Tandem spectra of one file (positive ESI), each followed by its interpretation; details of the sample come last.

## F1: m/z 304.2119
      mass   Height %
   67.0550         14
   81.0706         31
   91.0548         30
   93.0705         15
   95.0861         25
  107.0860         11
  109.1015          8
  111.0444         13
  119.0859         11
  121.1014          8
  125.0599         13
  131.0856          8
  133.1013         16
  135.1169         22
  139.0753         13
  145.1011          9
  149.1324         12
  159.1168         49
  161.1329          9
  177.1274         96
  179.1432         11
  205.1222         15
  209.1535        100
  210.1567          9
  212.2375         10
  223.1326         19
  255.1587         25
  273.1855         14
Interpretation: Main product ions: 209.1535 C13H21O2+, 177.1274 C12H17O+, 159.1168 C12H15+, 81.0706 C6H9+. C15H30NO5+; most likely C15H26O5 as [M+NH4]+. No structure assigned. RT 619 s.

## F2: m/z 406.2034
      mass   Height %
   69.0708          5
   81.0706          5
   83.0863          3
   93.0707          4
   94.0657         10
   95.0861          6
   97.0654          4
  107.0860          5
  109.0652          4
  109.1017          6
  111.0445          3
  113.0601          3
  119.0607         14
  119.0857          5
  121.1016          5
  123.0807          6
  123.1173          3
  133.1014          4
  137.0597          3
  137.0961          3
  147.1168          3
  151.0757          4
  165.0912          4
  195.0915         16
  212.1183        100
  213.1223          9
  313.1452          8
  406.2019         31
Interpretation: Fragments: 212.1183 C13H14N3+, 195.0915 C13H11N2+, 119.0607 C7H7N2+, 94.0657 C6H8N+. Ion formula C26H24N5+; adduct and structure open. Likely class: Benzene and substituted derivatives. RT 639 s.

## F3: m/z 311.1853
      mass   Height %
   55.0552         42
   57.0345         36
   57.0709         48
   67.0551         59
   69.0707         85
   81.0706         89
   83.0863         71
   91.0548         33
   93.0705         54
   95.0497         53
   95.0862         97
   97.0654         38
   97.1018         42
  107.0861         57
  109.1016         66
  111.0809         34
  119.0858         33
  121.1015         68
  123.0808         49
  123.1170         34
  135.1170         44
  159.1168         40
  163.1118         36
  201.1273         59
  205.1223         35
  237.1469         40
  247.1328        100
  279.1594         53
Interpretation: Fragment formulas: 247.1328 C15H19O3+, 109.1016 C8H13+, 95.0862 C7H11+, 83.0863 C6H11+, 81.0706 C6H9+, 69.0707 C5H9+. Ion formula C17H27O5+; adduct and structure open. RT 609 s.

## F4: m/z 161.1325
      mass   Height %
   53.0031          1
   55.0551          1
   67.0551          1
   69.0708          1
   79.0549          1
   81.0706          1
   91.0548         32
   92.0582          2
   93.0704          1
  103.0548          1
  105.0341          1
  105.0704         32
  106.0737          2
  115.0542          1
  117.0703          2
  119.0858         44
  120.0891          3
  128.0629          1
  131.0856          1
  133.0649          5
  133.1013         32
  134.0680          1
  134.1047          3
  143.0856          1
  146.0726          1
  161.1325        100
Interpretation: Fragment formulas: 119.0858 C9H11+, 105.0704 C8H9+, 91.0548 C7H7+. Ion formula C12H17+; adduct and structure open. RT 613 s.

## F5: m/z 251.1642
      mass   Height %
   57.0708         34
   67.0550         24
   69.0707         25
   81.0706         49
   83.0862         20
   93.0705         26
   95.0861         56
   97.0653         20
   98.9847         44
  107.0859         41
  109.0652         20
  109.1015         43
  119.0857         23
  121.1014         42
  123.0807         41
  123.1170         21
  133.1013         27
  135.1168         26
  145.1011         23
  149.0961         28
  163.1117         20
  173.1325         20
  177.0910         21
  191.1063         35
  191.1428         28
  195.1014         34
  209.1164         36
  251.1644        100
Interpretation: Assigned ions: 109.1015 C8H13+, 95.0861 C7H11+, 81.0706 C6H9+. Ion formula C15H23O3+; adduct and structure open. RT 610 s.

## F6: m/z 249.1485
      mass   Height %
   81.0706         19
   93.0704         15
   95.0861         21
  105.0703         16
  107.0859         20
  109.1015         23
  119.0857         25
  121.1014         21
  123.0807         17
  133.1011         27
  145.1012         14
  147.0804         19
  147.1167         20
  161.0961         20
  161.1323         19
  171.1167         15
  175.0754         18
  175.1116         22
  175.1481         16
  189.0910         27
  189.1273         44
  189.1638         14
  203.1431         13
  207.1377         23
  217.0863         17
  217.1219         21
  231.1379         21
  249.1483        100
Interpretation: Fragment formulas: 189.1273 C13H17O+, 189.0910 C12H13O2+. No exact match. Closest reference: Walleminone, C=C1CC(O)C(O)C(C)C(=O)CC2C1CC2(C)C ([M+H-H2O]+ 235.1693), shifted by +13.9793 (+O -H2). Ion formula C15H21O3+. The formula is firmer than the structure. RT 619 s.

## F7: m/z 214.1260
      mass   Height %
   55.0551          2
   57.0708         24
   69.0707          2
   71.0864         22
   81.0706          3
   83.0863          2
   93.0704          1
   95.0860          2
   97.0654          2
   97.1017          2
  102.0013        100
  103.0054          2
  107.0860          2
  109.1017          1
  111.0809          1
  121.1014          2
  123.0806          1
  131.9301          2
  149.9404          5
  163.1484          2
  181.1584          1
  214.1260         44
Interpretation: Fragment formulas: 102.0013 C3H4NOS+, 71.0864 C5H11+, 57.0708 C4H9+. [M+H]+ of C11H19NOS: Octhilinone, CCCCCCCCn1sccc1=O, or an isomer much like it. RT 626 s.
Possible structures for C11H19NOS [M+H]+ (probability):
  Octhilinone, CCCCCCCCn1sccc1=O (47%)
  not listed (53%)

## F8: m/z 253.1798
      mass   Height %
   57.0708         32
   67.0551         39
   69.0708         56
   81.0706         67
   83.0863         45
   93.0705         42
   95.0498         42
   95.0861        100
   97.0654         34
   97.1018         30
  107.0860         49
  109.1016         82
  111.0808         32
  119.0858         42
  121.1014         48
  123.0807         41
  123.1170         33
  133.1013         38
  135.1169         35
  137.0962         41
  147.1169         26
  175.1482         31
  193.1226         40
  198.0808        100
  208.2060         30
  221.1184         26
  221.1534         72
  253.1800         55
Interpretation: Main product ions: 221.1534 C14H21O2+, 109.1016 C8H13+, 95.0861 C7H11+, 81.0706 C6H9+. Ion formula C15H25O3+; adduct and structure open. RT 623 s.

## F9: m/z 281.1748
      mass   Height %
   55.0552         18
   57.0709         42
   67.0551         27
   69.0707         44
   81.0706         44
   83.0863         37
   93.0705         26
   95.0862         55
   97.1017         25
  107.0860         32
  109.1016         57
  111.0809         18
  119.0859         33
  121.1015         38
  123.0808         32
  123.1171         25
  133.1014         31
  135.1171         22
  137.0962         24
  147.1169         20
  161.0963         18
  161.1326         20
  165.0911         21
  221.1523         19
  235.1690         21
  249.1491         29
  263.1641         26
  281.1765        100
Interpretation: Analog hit: Walleminone | C=C1CC(O)C(O)C(C)C(=O)CC2C1CC2(C)C | [M+H]+ | delta +27.9949 | +CO. Likely C16H24O4, observed as [M+H]+. The scaffold is a hypothesis. RT 625 s.

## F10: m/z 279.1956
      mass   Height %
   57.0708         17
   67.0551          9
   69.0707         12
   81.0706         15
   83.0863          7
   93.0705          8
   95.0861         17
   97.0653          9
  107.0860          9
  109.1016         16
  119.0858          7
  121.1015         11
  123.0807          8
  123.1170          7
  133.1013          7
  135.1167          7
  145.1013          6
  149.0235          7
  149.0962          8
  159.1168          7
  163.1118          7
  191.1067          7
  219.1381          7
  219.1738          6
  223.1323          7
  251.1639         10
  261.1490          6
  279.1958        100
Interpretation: Peaks explained: 109.1016 C8H13+, 95.0861 C7H11+, 57.0708 C4H9+. Ion formula C17H27O3+; adduct and structure open. RT 627 s.

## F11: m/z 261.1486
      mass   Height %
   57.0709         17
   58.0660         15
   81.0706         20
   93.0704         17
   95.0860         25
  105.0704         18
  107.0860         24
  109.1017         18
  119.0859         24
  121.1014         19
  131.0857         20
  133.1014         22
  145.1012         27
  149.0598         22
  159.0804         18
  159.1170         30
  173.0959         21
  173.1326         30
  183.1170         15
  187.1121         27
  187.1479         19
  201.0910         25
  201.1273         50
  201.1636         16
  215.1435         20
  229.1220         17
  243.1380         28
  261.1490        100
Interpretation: Main product ions: 243.1380 C16H19O2+, 201.1273 C14H17O+, 173.1326 C13H17+, 159.1170 C12H15+. Ion formula C16H21O3+; adduct and structure open. RT 625 s.

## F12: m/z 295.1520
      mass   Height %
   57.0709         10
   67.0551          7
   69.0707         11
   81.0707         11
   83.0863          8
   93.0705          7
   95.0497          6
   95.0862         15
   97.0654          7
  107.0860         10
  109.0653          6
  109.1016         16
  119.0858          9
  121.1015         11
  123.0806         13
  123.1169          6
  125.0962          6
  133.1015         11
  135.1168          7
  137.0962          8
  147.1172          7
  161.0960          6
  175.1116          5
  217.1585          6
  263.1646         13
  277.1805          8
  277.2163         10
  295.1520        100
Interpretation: Ion formula C14H24NaO5+; adduct and structure open. Another ion of the same compound would help confirm this. RT 615 s.

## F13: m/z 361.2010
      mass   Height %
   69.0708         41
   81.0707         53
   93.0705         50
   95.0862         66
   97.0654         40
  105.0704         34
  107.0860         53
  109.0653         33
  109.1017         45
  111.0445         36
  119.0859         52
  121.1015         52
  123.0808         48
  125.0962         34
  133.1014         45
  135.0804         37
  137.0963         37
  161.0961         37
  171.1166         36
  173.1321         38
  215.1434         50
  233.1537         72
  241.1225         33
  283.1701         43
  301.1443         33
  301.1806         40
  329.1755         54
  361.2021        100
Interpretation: Main product ions: 329.1755 C20H25O4+, 233.1537 C15H21O2+, 119.0859 C9H11+, 107.0860 C8H11+, 95.0862 C7H11+, 81.0707 C6H9+. Ion formula C21H29O5+; adduct and structure open. RT 605 s.

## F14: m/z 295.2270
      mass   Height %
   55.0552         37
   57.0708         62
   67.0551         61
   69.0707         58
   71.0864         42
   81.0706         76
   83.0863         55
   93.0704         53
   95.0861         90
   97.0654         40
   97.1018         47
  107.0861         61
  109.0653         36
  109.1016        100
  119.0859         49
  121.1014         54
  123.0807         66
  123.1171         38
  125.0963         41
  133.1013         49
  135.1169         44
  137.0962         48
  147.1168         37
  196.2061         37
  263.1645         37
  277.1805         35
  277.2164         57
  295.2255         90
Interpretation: Fragments: 109.1016 C8H13+, 95.0861 C7H11+, 81.0706 C6H9+. [M+H]+ of C18H30O3. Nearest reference: FA 18:3;O; the fit is partial. Compound class: fatty acid. RT 604 s.

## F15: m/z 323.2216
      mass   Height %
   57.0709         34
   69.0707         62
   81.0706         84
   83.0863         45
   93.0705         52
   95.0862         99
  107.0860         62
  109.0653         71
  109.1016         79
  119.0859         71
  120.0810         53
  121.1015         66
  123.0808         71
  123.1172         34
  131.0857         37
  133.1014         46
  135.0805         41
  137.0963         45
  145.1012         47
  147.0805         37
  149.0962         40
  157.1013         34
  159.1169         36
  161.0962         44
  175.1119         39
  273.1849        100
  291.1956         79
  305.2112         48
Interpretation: Assigned ions: 109.1016 C8H13+, 95.0862 C7H11+, 81.0706 C6H9+. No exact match. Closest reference: FA 18:3;O2 ([M+H-H2O]+ 293.2111), shifted by +30.0106 (+CH2O). That gives C19H31O4+. The scaffold is a hypothesis. RT 611 s.

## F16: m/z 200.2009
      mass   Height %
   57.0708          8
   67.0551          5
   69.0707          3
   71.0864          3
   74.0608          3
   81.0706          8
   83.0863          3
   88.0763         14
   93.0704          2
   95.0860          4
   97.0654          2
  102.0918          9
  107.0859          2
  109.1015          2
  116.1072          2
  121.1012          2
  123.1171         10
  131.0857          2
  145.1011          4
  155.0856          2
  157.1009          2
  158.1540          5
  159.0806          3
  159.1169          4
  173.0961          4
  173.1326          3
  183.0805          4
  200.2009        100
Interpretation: Fragments: 123.1171 C9H15+, 102.0918 C5H12NO+, 88.0763 C4H10NO+, 81.0706 C6H9+. C12H26NO+; most likely C12H25NO as [M+H]+. No structure assigned. RT 620 s.

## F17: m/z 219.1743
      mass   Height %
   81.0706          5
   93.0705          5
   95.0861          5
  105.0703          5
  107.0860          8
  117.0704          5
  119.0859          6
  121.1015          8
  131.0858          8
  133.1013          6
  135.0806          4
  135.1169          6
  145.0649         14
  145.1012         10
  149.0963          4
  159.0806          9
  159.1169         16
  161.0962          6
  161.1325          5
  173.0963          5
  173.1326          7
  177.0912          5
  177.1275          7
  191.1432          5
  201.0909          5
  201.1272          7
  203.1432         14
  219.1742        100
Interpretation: Ion formula C15H23O+; adduct and structure open. RT 627 s.

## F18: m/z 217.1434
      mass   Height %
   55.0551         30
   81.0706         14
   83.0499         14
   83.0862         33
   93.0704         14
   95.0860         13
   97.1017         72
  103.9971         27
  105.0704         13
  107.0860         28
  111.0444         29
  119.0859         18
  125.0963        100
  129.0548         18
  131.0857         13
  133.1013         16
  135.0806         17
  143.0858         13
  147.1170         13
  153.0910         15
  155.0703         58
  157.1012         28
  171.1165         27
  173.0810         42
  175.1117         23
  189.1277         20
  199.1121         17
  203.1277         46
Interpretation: C11H21O4+; most likely C11H20O4 as [M+H]+. No structure assigned. RT 632 s.

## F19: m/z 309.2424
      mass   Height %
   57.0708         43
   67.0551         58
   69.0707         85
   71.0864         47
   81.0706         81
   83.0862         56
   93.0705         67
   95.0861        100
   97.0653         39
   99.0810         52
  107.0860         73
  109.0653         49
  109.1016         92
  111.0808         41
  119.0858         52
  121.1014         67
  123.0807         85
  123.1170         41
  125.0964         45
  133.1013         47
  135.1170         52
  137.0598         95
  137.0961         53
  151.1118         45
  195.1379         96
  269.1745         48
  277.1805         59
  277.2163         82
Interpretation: Assigned ions: 277.2163 C18H29O2+, 109.1016 C8H13+, 95.0861 C7H11+, 69.0707 C5H9+. Level 3: related to FA 18:3;O, with +CH2 (+14.0157 Da). Formula C19H32O3, [M+H]+. The link is tentative. RT 628 s.

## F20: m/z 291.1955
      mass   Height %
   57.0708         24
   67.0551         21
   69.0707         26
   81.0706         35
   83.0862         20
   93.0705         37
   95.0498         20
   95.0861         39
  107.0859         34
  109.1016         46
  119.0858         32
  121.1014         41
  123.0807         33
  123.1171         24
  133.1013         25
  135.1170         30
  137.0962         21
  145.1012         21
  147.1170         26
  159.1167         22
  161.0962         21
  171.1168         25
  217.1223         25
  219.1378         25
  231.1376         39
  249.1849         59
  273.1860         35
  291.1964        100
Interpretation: Peaks explained: 273.1860 C18H25O2+, 249.1849 C16H25O2+, 109.1016 C8H13+, 95.0861 C7H11+, 93.0705 C7H9+, 81.0706 C6H9+. Ion formula C18H27O3+; adduct and structure open. RT 639 s.

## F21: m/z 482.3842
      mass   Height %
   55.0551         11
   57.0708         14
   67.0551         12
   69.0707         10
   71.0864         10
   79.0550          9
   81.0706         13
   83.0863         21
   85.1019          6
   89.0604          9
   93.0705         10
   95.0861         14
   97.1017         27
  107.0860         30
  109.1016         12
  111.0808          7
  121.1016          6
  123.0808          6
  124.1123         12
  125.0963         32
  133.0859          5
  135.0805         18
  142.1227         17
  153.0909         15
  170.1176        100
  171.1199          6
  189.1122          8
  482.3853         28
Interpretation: Ion formula C28H52NO5+; adduct and structure open. Another ion of the same compound would help confirm this. RT 622 s.

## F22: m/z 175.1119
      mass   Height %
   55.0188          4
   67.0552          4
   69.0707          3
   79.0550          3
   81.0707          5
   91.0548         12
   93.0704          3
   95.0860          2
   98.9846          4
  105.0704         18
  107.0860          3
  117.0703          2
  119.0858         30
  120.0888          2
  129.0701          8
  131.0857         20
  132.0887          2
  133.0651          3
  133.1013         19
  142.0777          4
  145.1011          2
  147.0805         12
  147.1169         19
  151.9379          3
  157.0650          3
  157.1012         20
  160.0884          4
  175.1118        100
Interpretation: Fragments: 157.1012 C12H13+, 131.0857 C10H11+, 119.0858 C9H11+. Ion formula C12H15O+; adduct and structure open. RT 609 s.

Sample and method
Source given for the study: environmental samples
Preparation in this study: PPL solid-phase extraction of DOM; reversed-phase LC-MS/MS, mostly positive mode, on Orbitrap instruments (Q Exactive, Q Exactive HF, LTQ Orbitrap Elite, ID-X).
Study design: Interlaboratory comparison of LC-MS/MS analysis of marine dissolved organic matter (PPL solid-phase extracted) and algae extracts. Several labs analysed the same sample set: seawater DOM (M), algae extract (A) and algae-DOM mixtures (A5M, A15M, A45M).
Extract: PPL solid-phase extraction
Method: laboratory 12
Material: algae extract 15% in marine DOM
Study: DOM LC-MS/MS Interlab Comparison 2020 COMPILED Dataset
